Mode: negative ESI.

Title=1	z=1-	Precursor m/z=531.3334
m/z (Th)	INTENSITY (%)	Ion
57.0346	6	C3H5O-
59.0139	79	C2H3O2-
95.0503	32	C6H7O-
98.0373	4
99.0452	5	C5H7O2-
113.0610	92	C6H9O2-
125.0245	4	C6H5O3-
135.0457	4	C8H7O2-
161.0244	4	C9H5O3-
309.1857	4	C21H25O2-
327.1970	21	C21H27O3-
339.1966	16	C22H27O3-
343.2276	12	C22H31O3-
355.2269	6
359.2230	32	C22H31O4-
375.2541	13	C23H35O4-
417.2649	100	C25H37O5-
418.2687	5
531.3335	36	C31H47O7- precursor
Composition C31H47O7-; not identified further. Collision energy 27.5.

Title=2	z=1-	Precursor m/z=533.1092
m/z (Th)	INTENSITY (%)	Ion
108.0218	23	C6H4O2-•
123.0454	16	C7H7O2-
134.0376	6
135.0454	64	C8H7O2-
179.0353	5	C9H7O4-
185.0245	41
186.0322	9
236.0478	4
248.0479	9
264.0429	8
265.0504	6	C16H9O4-
275.0349	5
276.0427	9
292.0380	16
293.0457	17	C17H9O5-
294.0533	9
307.0614	7	C18H11O5-
309.0771	15	C18H13O5-
320.0327	17
335.0562	100	C19H11O6-
353.0668	68	C19H13O7-
533.1071	9	C28H21O11- precursor
Ion C28H21O11-, likely [M-H]- of C28H22O11; structure open. Collision energy 27.5.

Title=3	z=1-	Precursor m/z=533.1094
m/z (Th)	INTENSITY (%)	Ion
108.0219	7
109.0296	85	C6H5O2-
135.0453	15	C8H7O2-
185.0246	63
186.0324	15	C11H6O3-•
221.0608	7	C15H9O2-
225.0558	11	C14H9O3-
249.0560	19	C16H9O3-
251.0351	10
252.0431	11	C15H8O4-•
265.0507	7	C16H9O4-
267.0662	17	C16H11O4-
277.0508	48	C17H9O4-
279.0301	53
280.0376	25
293.0458	26	C17H9O5-
295.0613	55	C17H11O5-
321.0406	71
335.0563	16	C19H11O6-
339.0511	64	C18H11O7-
353.0673	13	C19H13O7-
533.1094	100	C28H21O11- precursor
Ion C28H21O11-, likely [M-H]- of C28H22O11; structure open. Collision energy 27.5.

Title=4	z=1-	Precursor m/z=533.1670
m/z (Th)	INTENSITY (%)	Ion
59.0138	29	C2H3O2-
108.0220	5
123.0456	6	C7H7O2-
132.0219	16
133.0299	16	C8H5O2-
134.0377	28	C8H6O2-•
135.0455	28	C8H7O2-
136.0532	11	C8H8O2-•
149.0608	4	C9H9O2-
151.0773	5	C9H11O2-
160.0168	82
161.0247	43	C9H5O3-
175.0403	100	C10H7O3-
179.0354	7	C9H7O4-
193.0510	19	C10H9O4-
195.0666	63	C10H11O4-
323.0777	23	C15H15O8-
337.0934	65	C16H17O8-
533.1672	77	C26H29O12- precursor
Composition C26H29O12-; not identified further. Collision energy 27.5.

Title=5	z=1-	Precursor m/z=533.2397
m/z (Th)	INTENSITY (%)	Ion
57.0345	6	C3H5O-
59.0139	5	C2H3O2-
99.0453	4	C5H7O2-
117.0348	30	C8H5O-
119.0504	9	C8H7O-
145.0297	100	C9H5O2-
161.0458	4	C6H9O5-
163.0402	12	C9H7O3-
533.2387	45	C28H37O10- precursor
Ion C28H37O10-, likely [M-H]- of C28H38O10; structure open. Collision energy 27.5.

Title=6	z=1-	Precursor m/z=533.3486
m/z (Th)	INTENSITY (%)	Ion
59.0139	100	C2H3O2-
473.3267	59	C29H45O5- loss of C2H4O2
474.3312	5
Composition C31H49O7-; not identified further. Collision energy 27.5.

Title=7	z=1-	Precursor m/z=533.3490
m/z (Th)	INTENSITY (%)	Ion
59.0139	100	C2H3O2-
473.3279	5	C29H45O5- loss of C2H4O2
Composition C31H49O7-; not identified further. Collision energy 27.5.

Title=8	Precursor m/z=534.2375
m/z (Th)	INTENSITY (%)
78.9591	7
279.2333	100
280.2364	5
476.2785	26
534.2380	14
No confident match or formula. Collision energy 27.5.

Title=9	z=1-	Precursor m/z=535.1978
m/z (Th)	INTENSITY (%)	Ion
72.9932	59	C2HO3-
133.0297	30	C8H5O2-
135.0454	10	C8H7O2-
161.0246	100	C9H5O3-
178.0274	9
179.0353	6	C9H7O4-
187.0765	10	C12H11O2-
201.0922	4	C13H13O2-
277.1081	6	C15H17O5-
299.1655	5	C19H23O3-
373.1658	80	C21H25O6-
374.1703	4
Composition C30H31O9-; not identified further. Collision energy 27.5.

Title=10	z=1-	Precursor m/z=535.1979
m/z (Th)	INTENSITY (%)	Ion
72.9932	59	C2HO3-
97.0661	4	C6H9O-
133.0298	30	C8H5O2-
134.0378	6
135.0455	8	C8H7O2-
161.0246	100	C9H5O3-
178.0274	8
179.0352	6	C9H7O4-
187.0762	7	C12H11O2-
241.0869	5	C15H13O3-
285.1493	5	C18H21O3-
299.1647	9	C19H23O3-
311.1652	6	C20H23O3-
329.1759	5	C20H25O4-
355.1550	6	C21H23O5-
373.1659	61	C21H25O6-
Composition C30H31O9-; not identified further. Collision energy 27.5.

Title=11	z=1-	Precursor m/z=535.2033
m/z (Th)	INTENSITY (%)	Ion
57.0345	88	C3H5O-
59.0138	29	C2H3O2-
73.0295	13	C3H5O2-
99.0453	66	C5H7O2-
101.0245	17	C4H5O3-
125.0247	56	C6H5O3-
143.1080	100	C8H15O2-
157.1236	9	C9H17O2-
161.0246	8	C9H5O3-
301.1806	26	C19H25O3-
331.1914	34	C20H27O4-
475.2314	5
Best ion formula, uncertain: C23H35O14-. Collision energy 27.5.

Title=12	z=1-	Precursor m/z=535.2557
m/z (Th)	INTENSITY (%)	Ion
161.0244	5	C9H5O3-
301.1811	41	C19H25O3-
313.1818	6	C20H25O3-
331.1917	100	C20H27O4-
332.1953	6
535.2556	39	C28H39O10- precursor
Ion C28H39O10-, likely [M-H]- of C28H40O10; structure open. Collision energy 27.5.

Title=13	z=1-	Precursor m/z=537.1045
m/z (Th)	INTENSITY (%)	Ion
72.9931	16	C2HO3-
109.0296	62	C6H5O2-
121.0298	13	C7H5O2-
123.0454	9	C7H7O2-
133.0297	24	C8H5O2-
135.0454	80	C8H7O2-
147.0452	6	C9H7O2-
150.0326	9
151.0401	7	C8H7O3-
159.0453	17	C10H7O2-
161.0246	67	C9H5O3-
165.0558	9	C9H9O3-
173.0241	10
179.0351	58	C9H7O4-
185.0245	33
186.0312	7
197.0456	9	C9H9O5-
203.0354	8	C11H7O4-
269.0823	6	C16H13O4-
295.0615	100	C17H11O5-
313.0717	8	C17H13O6-
323.0782	18	C15H15O8-
Ion C27H21O12-, likely [M-H]- of C27H22O12; structure open. Collision energy 27.5.

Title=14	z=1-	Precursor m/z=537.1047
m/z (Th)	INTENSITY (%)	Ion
72.9932	23	C2HO3-
109.0297	79	C6H5O2-
123.0455	15	C7H7O2-
133.0298	18	C8H5O2-
134.0379	8
135.0455	100	C8H7O2-
159.0454	9	C10H7O2-
161.0246	22	C9H5O3-
177.0195	8	C9H5O4-
179.0352	87	C9H7O4-
185.0249	45
186.0324	16	C11H6O3-•
197.0451	25	C9H9O5-
249.0562	10	C16H9O3-
267.0665	10	C16H11O4-
277.0508	14	C17H9O4-
279.0287	8
280.0384	8
295.0616	75	C17H11O5-
321.0407	8
326.0426	8
339.0510	61	C18H11O7-
Composition C27H21O12-; not identified further. Collision energy 27.5.

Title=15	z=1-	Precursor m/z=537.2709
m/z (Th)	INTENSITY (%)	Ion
161.0246	11	C9H5O3-
315.1967	100	C20H27O3-
316.1998	5
333.2073	65	C20H29O4-
537.2711	36	C28H41O10- precursor
Ion C28H41O10-, likely [M-H]- of C28H42O10; structure open. Class: Prenol lipids. Collision energy 27.5.

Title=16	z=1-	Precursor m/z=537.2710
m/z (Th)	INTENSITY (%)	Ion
273.1862	7	C18H25O2-
289.2176	6	C19H29O2-
303.1970	6	C19H27O3-
315.1967	27	C20H27O3-
333.2073	100	C20H29O4-
334.2106	5
375.2177	7	C22H31O5-
537.2712	20	C28H41O10- precursor
Ion C28H41O10-, likely [M-H]- of C28H42O10; structure open. Collision energy 27.5.
Candidates for C28H42O10 [M-H]-, with the chance of each: 0.14 CC(=O)OCC1OC(Oc2c(C(C)CO)cc3c(c2O)C2(C)CCC(O)C(C)(C)C2CC3)C(O)C(O)C1O (in silico) | 0.03 6'-O-Acetylpaiculoside II, C=C1C2CC(O)C3C4(C)CCCC(C)(C(=O)OC5OC(COC(C)=O)C(O)C(O)C5O)C4CCC3(C2)C1O | 0.83 something else

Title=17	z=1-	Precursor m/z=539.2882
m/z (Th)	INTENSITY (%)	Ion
59.0139	100	C2H3O2-
69.0346	9	C4H5O-
71.0139	20	C3H3O2-
73.0296	7	C3H5O2-
85.0296	14	C4H5O2-
97.0296	38	C5H5O2-
98.0376	4
101.0246	14	C4H5O3-
113.0246	10	C5H5O3-
115.0402	7	C5H7O3-
135.0453	5	C8H7O2-
161.0249	11	C9H5O3-
161.0456	14	C6H9O5-
381.2288	17	C21H33O6-
479.2653	7	C26H39O8- loss of C2H4O2
Ion C28H43O10-, likely [M-H]- of C28H44O10; structure open. Collision energy 27.5.

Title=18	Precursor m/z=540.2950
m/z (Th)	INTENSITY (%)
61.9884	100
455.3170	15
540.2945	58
Unknown. Collision energy 27.5.

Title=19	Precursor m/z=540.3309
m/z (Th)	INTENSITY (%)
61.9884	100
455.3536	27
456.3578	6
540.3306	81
Not annotated. Collision energy 27.5.

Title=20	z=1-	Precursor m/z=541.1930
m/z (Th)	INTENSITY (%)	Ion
59.0139	100	C2H3O2-
71.0139	30	C3H3O2-
72.9932	17	C2HO3-
73.0295	15	C3H5O2-
88.9880	14	C2HO4-
89.0246	18	C3H5O3-
96.9601	9
101.0246	17	C4H5O3-
109.0297	16	C6H5O2-
113.0246	10	C5H5O3-
119.0351	8	C4H7O4-
123.0453	8	C7H7O2-
133.0298	10	C8H5O2-
135.0456	33	C8H7O2-
155.0716	9	C8H11O3-
161.0247	55	C9H5O3-
179.0352	17	C9H7O4-
179.1078	12	C11H15O2-
197.0455	15	C9H9O5-
223.0980	36	C12H15O4-
321.0413	21
339.0515	12
Best ion formula, uncertain: C25H33O13-. Collision energy 27.5.
